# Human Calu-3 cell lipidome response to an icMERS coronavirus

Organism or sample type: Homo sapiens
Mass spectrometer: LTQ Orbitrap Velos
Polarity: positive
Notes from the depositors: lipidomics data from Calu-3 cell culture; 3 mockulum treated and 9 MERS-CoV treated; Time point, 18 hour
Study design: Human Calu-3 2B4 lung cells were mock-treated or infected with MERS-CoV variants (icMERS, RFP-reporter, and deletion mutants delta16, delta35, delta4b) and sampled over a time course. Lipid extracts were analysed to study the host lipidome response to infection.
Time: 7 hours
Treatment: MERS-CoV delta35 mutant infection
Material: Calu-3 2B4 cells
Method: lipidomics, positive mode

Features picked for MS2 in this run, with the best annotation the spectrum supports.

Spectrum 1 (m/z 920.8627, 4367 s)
**top [> 60 %]** 619.5659 [C40H75O4+] 621.5814 [C40H77O4+]
**high [25–60 %]** 647.5970 [C42H79O4+] 605.5503 [C39H73O4+] 591.5342 [C38H71O4+] 95.0852 [C7H11+] 633.5813 [C41H77O4+] 109.1010 [C8H13+] 607.5656 [C39H75O4+]
**mid [5–25 %]** 97.1009 [C7H13+] 123.1167 [C9H15+] 593.5482 [C38H73O4+] 577.5197 [C37H69O4+] 265.2526 [C18H33O+] 111.1167 [C8H15+] 121.1010 [C9H13+] 135.1168 [C10H15+] 635.5964 [C41H79O4+]
Lipid: TG 55:1 (C58H110O6, [M+NH4]+). Only the total of carbons and double bonds is known.

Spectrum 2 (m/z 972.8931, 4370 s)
**top [> 60 %]** 95.0852 [C7H11+] 97.1008 [C7H13+]
**high [25–60 %]** 109.1010 [C8H13+] 135.1167 [C10H15+] 121.1009 [C9H13+] 673.6141 [C44H81O4+] 111.1167 [C8H15+] 123.1167 [C9H15+]
**mid [5–25 %]** 93.0696 [C7H9+] 149.1318 [C11H17+] 603.5306 107.0847 [C8H11+] 633.5168 137.1319 [C10H17+] 265.2505 353.2410 105.0705 [C8H9+] 969.4643
[M+NH4]+ of TG 59:3, C62H114O6 (rule-based lipid annotation).

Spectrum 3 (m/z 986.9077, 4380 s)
**top [> 60 %]** 687.6276 [C45H83O4+]
**high [25–60 %]** 603.5341 [C39H71O4+]
**mid [5–25 %]** 265.2523 [C18H33O+] 95.0852 [C7H11+] 659.5969 [C43H79O4+] 109.1010 [C8H13+] 349.3463 [C24H45O+] 135.1165 [C10H15+] 631.5665 [C41H75O4+] 97.1009 [C7H13+] 121.1011 [C9H13+] 577.5184 [C37H69O4+] 123.1168 [C9H15+] 713.6437 [C47H85O4+] 605.5492 [C39H73O4+] 247.2416 [C18H31+] 111.1166 [C8H15+]
**low [≤ 5 %]** 149.1322 [C11H17+]
triacylglycerol; TG 60:3; C63H116O6; [M+NH4]+. Only the total of carbons and double bonds is known.

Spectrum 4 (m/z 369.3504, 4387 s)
**top [> 60 %]** 369.3517 [C27H45+ precursor]
**mid [5–25 %]** 147.1169 [C11H15+] 161.1325 [C12H17+] 135.1169 [C10H15+] 243.2107 [C18H27+] 109.1010 [C8H13+] 175.1481 [C13H19+] 149.1324 [C11H17+] 259.2422 [C19H31+] 215.1794 [C16H23+] 189.1638 [C14H21+]
**low [≤ 5 %]** 257.2264 [C19H29+] 95.0853 [C7H11+] 203.1795 [C15H23+] 287.2732 [C21H35+ (C6H10 lost)] 233.2265 [C17H29+] 123.1168 [C9H15+] 229.1951 [C17H25+]
Composition C27H45+; not identified further.

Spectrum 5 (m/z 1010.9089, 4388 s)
**top [> 60 %]** 95.0852 [C7H11+] 91.0539 [C7H7+] 119.0855 [C9H11+] 105.0697 [C8H9+] 131.0855 [C10H11+]
**high [25–60 %]** 109.1010 [C8H13+] 133.1011 [C10H13+] 203.1795 [C15H23+] 117.0697 [C9H9+] 121.1010 [C9H13+] 93.0696 [C7H9+] 689.6453 [C45H85O4+] 97.1009 [C7H13+] 145.1011 [C11H13+] 171.1169 [C13H15+] 135.1170 [C10H15+] 147.1169 [C11H15+] 663.6277 [C43H83O4+]
Level 3: TG 62:5 | C65H116O6 | [M+NH4]+. Sum composition; the individual chains are not resolved.

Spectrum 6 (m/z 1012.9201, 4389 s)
**top [> 60 %]** 713.6439 [C47H85O4+]
**high [25–60 %]** 603.5340 [C39H71O4+] 95.0852 [C7H11+]
**mid [5–25 %]** 715.6594 [C47H87O4+] 629.5493 [C41H73O4+] 109.1010 [C8H13+] 601.5189 [C39H69O4+] 685.6108 [C45H81O4+] 265.2523 [C18H33O+] 121.1010 [C9H13+] 687.6299 [C45H83O4+] 135.1168 [C10H15+] 631.5648 [C41H75O4+] 123.1168 [C9H15+] 97.1009 [C7H13+] 711.6251 149.1325 [C11H17+] 689.6456 [C45H85O4+]
Lipid: TG 62:4 (C65H118O6, [M+NH4]+). Sum composition; the individual chains are not resolved.

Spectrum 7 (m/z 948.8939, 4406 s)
**top [> 60 %]** 95.0852 [C7H11+] 109.1010 [C8H13+]
**high [25–60 %]** 97.1009 [C7H13+] 675.6279 [C44H83O4+] 123.1167 [C9H15+] 649.6136 [C42H81O4+] 135.1167 [C10H15+] 121.1011 [C9H13+] 111.1166 [C8H15+]
**mid [5–25 %]** 577.5177 [C37H69O4+] 563.5030 [C36H67O4+] 137.1326 [C10H17+] 265.2524 [C18H33O+] 149.1323 [C11H17+] 663.6316 151.1482 [C11H19+] 107.0852 [C8H11+] 93.0695 [C7H9+]
Lipid: TG 57:1 (C60H114O6, [M+NH4]+). Only the total of carbons and double bonds is known.

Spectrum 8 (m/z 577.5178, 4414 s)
**top [> 60 %]** 577.5182 [C37H69O4+ precursor]
**high [25–60 %]** 95.0852 [C7H11+]
**mid [5–25 %]** 109.1010 [C8H13+] 265.2524 [C18H33O+] 97.1009 [C7H13+] 135.1169 [C10H15+] 121.1010 [C9H13+] 123.1168 [C9H15+] 239.2369 [C16H31O+] 149.1324 [C11H17+] 111.1166 [C8H15+] 247.2421 [C18H31+] 137.1324 [C10H17+]
**low [≤ 5 %]** 151.1481 [C11H19+] 107.0854 [C8H11+] 93.0696 [C7H9+] 165.1637 [C12H21+] 163.1481 [C12H19+]
Composition C37H69O4+; not identified further.

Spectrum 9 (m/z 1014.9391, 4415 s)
**top [> 60 %]** 715.6589 [C47H87O4+]
**high [25–60 %]** 603.5339 [C39H71O4+]
**mid [5–25 %]** 631.5651 [C41H75O4+] 687.6280 [C45H83O4+] 265.2522 [C18H33O+] 95.0851 [C7H11+] 109.1009 [C8H13+] 135.1167 [C10H15+] 121.1010 [C9H13+] 97.1008 [C7H13+] 377.3773 [C26H49O+] 713.6440 [C47H85O4+] 123.1166 [C9H15+] 247.2424 [C18H31+] 605.5504 [C39H73O4+] 659.5958 [C43H79O4+]
**low [≤ 5 %]** 111.1166 [C8H15+] 149.1324 [C11H17+]
[M+NH4]+ of TG 62:3, C65H120O6 (rule-based lipid annotation).

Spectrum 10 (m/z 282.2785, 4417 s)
**top [> 60 %]** 282.2791 [C18H36NO+ precursor]
**high [25–60 %]** 247.2420 [C18H31+ (H2O + NH3 lost)] 265.2524 [C18H33O+ (NH3 lost)]
**mid [5–25 %]** 97.1009 [C7H13+] 135.1168 [C10H15+] 149.1324 [C11H17+] 111.1167 [C8H15+] 114.0912 [C6H12NO+] 128.1069 [C7H14NO+] 95.0852 [C7H11+] 121.1011 [C9H13+] 163.1481 109.1009 [C8H13+] 142.1226 [C8H16NO+] 100.0754 [C5H10NO+] 125.0961 [C8H13O+] 177.1639
**low [≤ 5 %]** 156.1381 [C9H18NO+]
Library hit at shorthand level: FA 18:1 amide | C18H35NO | [M+H]+.

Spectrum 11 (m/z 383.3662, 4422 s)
**top [> 60 %]** 383.3671 [C28H47+ precursor]
**high [25–60 %]** 301.2890 [C22H37+ (C6H10 lost)]
**mid [5–25 %]** 313.2890 [C23H37+ (C5H10 lost)] 189.1640 [C14H21+] 271.2420 [C20H31+] 175.1481 [C13H19+] 95.0852 [C7H11+] 327.0782 109.1010 [C8H13+] 163.1482 [C12H19+] 287.2734 [C21H35+ (C7H12 lost)] 229.1952 [C17H25+] 123.1168 [C9H15+] 149.1326 [C11H17+] 161.1326 [C12H17+]
**low [≤ 5 %]** 203.1795 [C15H23+] 177.1640 [C13H21+] 205.1952 [C15H25+]
Composition C28H47+; not identified further.

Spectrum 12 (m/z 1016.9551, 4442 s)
**top [> 60 %]** 717.6747 [C47H89O4+] 605.5497 [C39H73O4+]
**high [25–60 %]** 715.6586 [C47H87O4+] 689.6429 [C45H85O4+]
**mid [5–25 %]** 633.5807 [C41H77O4+] 631.5646 [C41H75O4+] 109.1008 [C8H13+] 95.0851 [C7H11+] 265.2521 [C18H33O+] 687.6270 [C45H83O4+] 377.3773 [C26H49O+] 97.1008 [C7H13+] 743.6900 [C49H91O4+] 123.1167 [C9H15+] 135.1167 [C10H15+] 661.6128 [C43H81O4+] 111.1166 [C8H15+] 121.1009 [C9H13+]
Lipid: TG 62:2 (C65H122O6, [M+NH4]+). Only the total of carbons and double bonds is known.

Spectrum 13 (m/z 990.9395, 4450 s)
**top [> 60 %]** 691.6590 [C45H87O4+] 605.5498 [C39H73O4+] 689.6432 [C45H85O4+]
**high [25–60 %]** 577.5178 [C37H69O4+] 717.6747 [C47H89O4+]
**mid [5–25 %]** 95.0851 [C7H11+] 265.2522 [C18H33O+] 109.1009 [C8H13+] 97.1009 [C7H13+] 123.1165 [C9H15+] 663.6286 [C43H83O4+] 111.1166 [C8H15+] 121.1009 [C9H13+] 135.1167 [C10H15+] 137.1324 [C10H17+] 239.2366 [C16H31O+] 247.2418 [C18H31+]
**low [≤ 5 %]** 267.2679 [C18H35O+]
Level 3: TG 60:1 | C63H120O6 | [M+NH4]+.

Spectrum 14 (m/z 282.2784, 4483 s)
**top [> 60 %]** 282.2793 [C18H36NO+ precursor]
**high [25–60 %]** 247.2422 [C18H31+ (H2O + NH3 lost)] 265.2526 [C18H33O+ (NH3 lost)]
**mid [5–25 %]** 97.1010 [C7H13+] 135.1169 [C10H15+] 149.1325 [C11H17+] 114.0912 [C6H12NO+] 111.1168 [C8H15+] 95.0853 [C7H11+] 128.1070 [C7H14NO+] 163.1482 121.1011 [C9H13+] 109.1011 [C8H13+] 142.1227 [C8H16NO+] 100.0755 [C5H10NO+] 177.1639 125.0961 [C8H13O+] 111.0804 [C7H11O+]
C18H35NO, seen as [M+H]+: FA 18:1 amide. Double-bond position and branching are not determined.

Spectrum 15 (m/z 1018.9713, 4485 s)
**top [> 60 %]** 719.6896 [C47H91O4+] 605.5497 [C39H73O4+] 717.6749 [C47H89O4+]
**high [25–60 %]** 633.5814 [C41H77O4+] 95.0851 [C7H11+]
**mid [5–25 %]** 689.6429 [C45H85O4+] 109.1009 [C8H13+] 97.1007 [C7H13+] 265.2526 [C18H33O+] 745.7072 [C49H93O4+] 691.6608 [C45H87O4+] 123.1167 [C9H15+] 111.1167 [C8H15+] 121.1010 [C9H13+] 135.1169 [C10H15+] 137.1322 [C10H17+] 661.6072
**low [≤ 5 %]** 267.2676 [C18H35O+]
Lipid: TG 62:1 (C65H124O6, [M+NH4]+).

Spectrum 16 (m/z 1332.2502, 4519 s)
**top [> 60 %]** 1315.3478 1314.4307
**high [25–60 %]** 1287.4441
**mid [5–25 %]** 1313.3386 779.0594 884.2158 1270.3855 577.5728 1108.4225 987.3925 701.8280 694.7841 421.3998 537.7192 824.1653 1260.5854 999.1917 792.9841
Unassigned.

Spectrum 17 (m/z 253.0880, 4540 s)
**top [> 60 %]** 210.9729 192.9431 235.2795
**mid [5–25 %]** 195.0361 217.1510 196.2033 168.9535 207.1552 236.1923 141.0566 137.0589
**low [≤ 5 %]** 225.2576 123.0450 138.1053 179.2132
Unknown.

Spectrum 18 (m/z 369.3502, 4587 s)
**top [> 60 %]** 369.3514 [C27H45+ precursor]
**mid [5–25 %]** 161.1324 [C12H17+] 147.1168 [C11H15+] 135.1168 [C10H15+] 175.1479 [C13H19+] 215.1793 [C16H23+] 243.2107 [C18H27+] 189.1637 [C14H21+] 109.1009 [C8H13+] 149.1326 [C11H17+] 203.1793 [C15H23+] 259.2421 [C19H31+] 95.0852 [C7H11+]
**low [≤ 5 %]** 257.2263 [C19H29+] 233.2264 [C17H29+] 287.2728 [C21H35+ (C6H10 lost)] 123.1168 [C9H15+] 121.1008 [C9H13+]
Composition C27H45+; not identified further.

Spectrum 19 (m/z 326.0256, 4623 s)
**top [> 60 %]** 266.9893 [C10H7N2O3S2+ (C2H5NO lost)]
**high [25–60 %]** 266.0052 [C10H8N3O2S2+ (C2H4O2 lost)] 224.9788 [C8H5N2O2S2+]
Ion C12H12N3O4S2+; neutral C12H11N3O4S2, RDBE 9; structure open.

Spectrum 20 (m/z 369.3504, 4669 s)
**top [> 60 %]** 369.3513 [C27H45+ precursor]
**mid [5–25 %]** 161.1324 [C12H17+] 147.1166 [C11H15+] 135.1168 [C10H15+] 109.1010 [C8H13+] 243.2101 [C18H27+] 215.1788 [C16H23+] 95.0853 [C7H11+] 259.2416 [C19H31+] 189.1640 [C14H21+] 203.1789 [C15H23+] 175.1475 [C13H19+] 149.1320 [C11H17+] 257.2266 [C19H29+]
**low [≤ 5 %]** 327.0775 104.9920 121.1009 [C9H13+] 233.2251
Composition C27H45+; not identified further.

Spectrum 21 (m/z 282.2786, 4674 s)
**top [> 60 %]** 282.2790 [C18H36NO+ precursor]
**high [25–60 %]** 247.2420 [C18H31+ (H2O + NH3 lost)] 265.2523 [C18H33O+ (NH3 lost)]
**mid [5–25 %]** 97.1009 [C7H13+] 135.1168 [C10H15+] 114.0912 [C6H12NO+] 149.1324 [C11H17+] 111.1167 [C8H15+] 128.1069 [C7H14NO+] 95.0852 [C7H11+] 109.1009 [C8H13+] 163.1480 121.1010 [C9H13+] 100.0755 [C5H10NO+] 142.1225 [C8H16NO+] 156.1382 [C9H18NO+] 125.0960 [C8H13O+] 177.1638
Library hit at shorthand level: FA 18:1 amide | C18H35NO | [M+H]+.

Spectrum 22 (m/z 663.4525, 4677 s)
**top [> 60 %]** 495.2651 [C30H40O4P+]
**high [25–60 %]** 439.2027 [C26H32O4P+]
**mid [5–25 %]** 551.3282 [C34H48O4P+] 383.1402 [C22H24O4P+]
[M+H]+ of Tris(2,4-di-tert-butylphenyl)phosphate (C42H63O4P); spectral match. CC(C)(C)c1ccc(OP(=O)(Oc2ccc(C(C)(C)C)cc2C(C)(C)C)Oc2ccc(C(C)(C)C)cc2C(C)(C)C)c(C(C)(C)C)c1

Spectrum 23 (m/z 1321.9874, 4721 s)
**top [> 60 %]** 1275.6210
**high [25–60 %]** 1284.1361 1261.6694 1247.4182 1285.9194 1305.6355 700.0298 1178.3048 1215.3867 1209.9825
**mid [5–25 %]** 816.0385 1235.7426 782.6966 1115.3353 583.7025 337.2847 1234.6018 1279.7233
Unknown.

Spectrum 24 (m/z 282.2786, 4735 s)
**top [> 60 %]** 282.2792 [C18H36NO+ precursor]
**high [25–60 %]** 247.2422 [C18H31+ (H2O + NH3 lost)] 265.2526 [C18H33O+ (NH3 lost)]
**mid [5–25 %]** 97.1009 [C7H13+] 149.1325 [C11H17+] 135.1169 [C10H15+] 114.0912 [C6H12NO+] 111.1167 [C8H15+] 95.0853 [C7H11+] 128.1069 [C7H14NO+] 163.1481 109.1011 [C8H13+] 121.1011 [C9H13+] 142.1227 [C8H16NO+] 100.0755 [C5H10NO+]
**low [≤ 5 %]** 177.1639 156.1382 [C9H18NO+] 125.0961 [C8H13O+]
[M+H]+ of FA 18:1 amide, C18H35NO; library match, given at the level the spectrum supports. The chain is known only by its carbons and double bonds.

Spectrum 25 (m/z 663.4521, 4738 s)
**top [> 60 %]** 495.2651 [C30H40O4P+]
**high [25–60 %]** 439.2027 [C26H32O4P+]
**mid [5–25 %]** 551.3279 [C34H48O4P+] 383.1404 [C22H24O4P+]
[M+H]+ of Tris(2,4-di-tert-butylphenyl)phosphate (C42H63O4P); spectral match. CC(C)(C)c1ccc(OP(=O)(Oc2ccc(C(C)(C)C)cc2C(C)(C)C)Oc2ccc(C(C)(C)C)cc2C(C)(C)C)c(C(C)(C)C)c1 A positional isomer or stereoisomer could give the same spectrum.

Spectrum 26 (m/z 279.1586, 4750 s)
**top [> 60 %]** 149.0229 [C8H5O3+]
**high [25–60 %]** 261.2187 109.1011 [C8H13+] 261.1422 261.1788
**mid [5–25 %]** 95.0852 [C7H11+] 137.0960 [C9H13O+] 123.1167 [C9H15+] 123.0807 [C8H11O+] 126.1690 254.2093
Ion C16H23O4+, likely [M+H]+ of C16H22O4; structure open.
Possible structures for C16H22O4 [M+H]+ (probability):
- 30% Dibutyl phthalate, CCCCOC(=O)c1ccccc1C(=O)OCCCC
- 7% Diisobutyl phthalate, CC(C)COC(=O)c1ccccc1C(=O)OCC(C)C
- 6% MEHP, CCCCC(CC)COC(=O)c1ccccc1C(=O)O
- 5% Octyl hydrogen phthalate, CCCCCCCCOC(=O)c1ccccc1C(=O)O
- 52% none of these

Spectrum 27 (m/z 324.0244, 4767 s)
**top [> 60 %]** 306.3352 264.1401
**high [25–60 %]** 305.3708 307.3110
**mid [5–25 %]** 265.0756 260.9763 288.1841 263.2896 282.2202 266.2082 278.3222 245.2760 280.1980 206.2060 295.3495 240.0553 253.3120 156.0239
No annotation.

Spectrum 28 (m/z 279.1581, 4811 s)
**top [> 60 %]** 149.0234 [C8H5O3+]
**high [25–60 %]** 109.1010 [C8H13+] 261.1779
**mid [5–25 %]** 111.0821 123.1162 [C9H15+] 150.9138 105.0686 219.0406 95.0851 [C7H11+] 189.8853 208.9879
Ion C16H23O4+, likely [M+H]+ of C16H22O4; structure open.
Possible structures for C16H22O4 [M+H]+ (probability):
- 30% Dibutyl phthalate, CCCCOC(=O)c1ccccc1C(=O)OCCCC
- 3% Octyl hydrogen phthalate, CCCCCCCCOC(=O)c1ccccc1C(=O)O
- 67% none of these

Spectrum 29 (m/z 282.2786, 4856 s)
**top [> 60 %]** 282.2792 [C18H36NO+ precursor]
**high [25–60 %]** 247.2422 [C18H31+ (H2O + NH3 lost)] 265.2526 [C18H33O+ (NH3 lost)]
**mid [5–25 %]** 97.1009 [C7H13+] 135.1170 [C10H15+] 149.1325 [C11H17+] 114.0912 [C6H12NO+] 111.1167 [C8H15+] 128.1070 [C7H14NO+] 95.0853 [C7H11+] 109.1010 [C8H13+] 163.1482 121.1012 [C9H13+] 142.1228 [C8H16NO+] 100.0755 [C5H10NO+] 156.1383 [C9H18NO+]
**low [≤ 5 %]** 177.1639 125.0962 [C8H13O+]
FA 18:1 amide, C18H35NO, [M+H]+ (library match).
